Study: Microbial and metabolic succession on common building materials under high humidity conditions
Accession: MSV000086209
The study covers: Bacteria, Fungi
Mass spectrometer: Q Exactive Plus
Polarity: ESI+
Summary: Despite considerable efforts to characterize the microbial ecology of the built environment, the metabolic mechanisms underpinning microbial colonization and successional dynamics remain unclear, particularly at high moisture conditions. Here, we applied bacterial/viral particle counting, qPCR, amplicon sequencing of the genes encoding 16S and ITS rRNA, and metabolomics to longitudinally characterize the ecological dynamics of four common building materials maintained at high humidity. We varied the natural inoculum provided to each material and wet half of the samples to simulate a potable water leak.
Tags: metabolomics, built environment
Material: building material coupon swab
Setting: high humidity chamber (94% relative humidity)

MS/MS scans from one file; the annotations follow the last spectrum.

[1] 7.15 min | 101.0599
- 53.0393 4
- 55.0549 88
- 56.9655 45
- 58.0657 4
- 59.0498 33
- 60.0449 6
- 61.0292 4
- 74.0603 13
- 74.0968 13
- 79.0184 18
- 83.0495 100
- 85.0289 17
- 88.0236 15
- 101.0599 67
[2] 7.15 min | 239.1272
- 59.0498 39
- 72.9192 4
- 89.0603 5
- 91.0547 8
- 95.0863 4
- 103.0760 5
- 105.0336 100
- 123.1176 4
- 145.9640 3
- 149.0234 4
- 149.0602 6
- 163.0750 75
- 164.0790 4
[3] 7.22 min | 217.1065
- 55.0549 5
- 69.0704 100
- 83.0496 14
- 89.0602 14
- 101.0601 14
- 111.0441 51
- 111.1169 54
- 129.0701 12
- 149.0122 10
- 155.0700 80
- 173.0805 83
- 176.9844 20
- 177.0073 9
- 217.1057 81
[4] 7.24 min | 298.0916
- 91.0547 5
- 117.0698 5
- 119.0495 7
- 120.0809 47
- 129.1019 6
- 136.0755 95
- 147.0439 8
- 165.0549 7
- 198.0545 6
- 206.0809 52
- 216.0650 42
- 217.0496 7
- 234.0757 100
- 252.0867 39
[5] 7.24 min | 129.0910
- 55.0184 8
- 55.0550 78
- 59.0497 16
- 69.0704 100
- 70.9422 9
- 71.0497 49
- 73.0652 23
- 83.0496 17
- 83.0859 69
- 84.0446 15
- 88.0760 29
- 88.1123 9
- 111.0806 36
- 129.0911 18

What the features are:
1 (101.0599): C5H9O2+; most likely C5H8O2 as [M+H]+. No structure assigned. Estimated probability 0.99.
Peaks: 53.0393 = C4H5+; 55.0549 = C4H7+; 59.0498 = C3H7O+; 83.0495 = C5H7O+; 85.0289 = C4H5O2+; 101.0599 = precursor
Candidates for C5H8O2 [M+H]+, with the chance of each: Acetylacetone, CC(=O)CC(C)=O (19%); 4-Oxopentanal, CC(=O)CCC=O (10%); Glutaraldehyde, O=CCCCC=O (9%); other (62%)
2 (239.1272): C13H19O4+; most likely C13H18O4 as [M+H]+. No structure assigned.
Peaks: 59.0498 = C3H7O+; 89.0603 = C4H9O2+; 91.0547 = C7H7+; 103.0760 = C5H11O2+; 105.0336 = C7H5O+; 149.0602 = C9H9O2+; 163.0750 = C10H11O2+
Candidates for C13H18O4 [M+H]+, with the chance of each: 2-[2-(2-methoxyethoxy)ethoxy]-1-phenylethanone, COCCOCCOCC(=O)c1ccccc1 (14%); 1-(2-hydroxypropoxy)propan-2-yl benzoate, CC(O)COCC(C)OC(=O)c1ccccc1 (9%); other (77%)
3 (217.1065): C10H17O5+; most likely C10H16O5 as [M+H]+. No structure assigned.
Peaks: 55.0549 = C4H7+; 69.0704 = C5H9+; 83.0496 = C5H7O+; 89.0602 = C4H9O2+; 101.0601 = C5H9O2+; 111.0441 = C6H7O2+; 111.1169 = C8H15+; 155.0700 = C8H11O3+; 173.0805 = C8H13O4+; 217.1057 = precursor
Candidates, with the chance of each: Lactone G (AA-DEG), O=C1CCCCC(=O)OCCOCCO1 as [M+H]+ (30%); bis(2-hydroxyethyl) hexanedioate, O=C(CCCCC(=O)OCCO)OCCO as [M+H-H2O]+ (10%); 6-[2-(2-hydroxyethoxy)ethoxy]-6-oxohexanoic acid, O=C(O)CCCCC(=O)OCCOCCO as [M+H-H2O]+ (3%); other (57%)
4 (298.0916): C13H16NO7+; most likely C13H15NO7 as [M+H]+. No structure assigned. Class: Carboxylic acids and derivatives. Estimated probability 0.98.
Peaks: 91.0547 = C7H7+; 117.0698 = C9H9+; 119.0495 = C8H7O+; 120.0809 = C8H10N+; 136.0755 = C8H10NO+; 147.0439 = C9H7O2+; 165.0549 = C9H9O3+; 198.0545 = C12H8NO2+; 206.0809 = C11H12NO3+; 216.0650 = C12H10NO3+; 217.0496 = C12H9O4+; 234.0757 = C12H12NO4+; 252.0867 = C12H14NO5+
Candidates for C13H15NO7 [M+H]+, with the chance of each: O=C(O)CC(O)C(=O)NC(Cc1ccc(O)cc1)C(=O)O (21%); O=C(CC(O)C(=O)O)NC(Cc1ccc(O)cc1)C(=O)O (in silico) (9%); other (70%)
5 (129.0910): C7H13O2+; most likely C7H12O2 as [M+H]+. No structure assigned.
Peaks: 55.0184 = C3H3O+; 55.0550 = C4H7+; 59.0497 = C3H7O+; 69.0704 = C5H9+; 71.0497 = C4H7O+; 73.0652 = C4H9O+; 83.0496 = C5H7O+; 83.0859 = C6H11+; 111.0806 = C7H11O+; 129.0911 = precursor
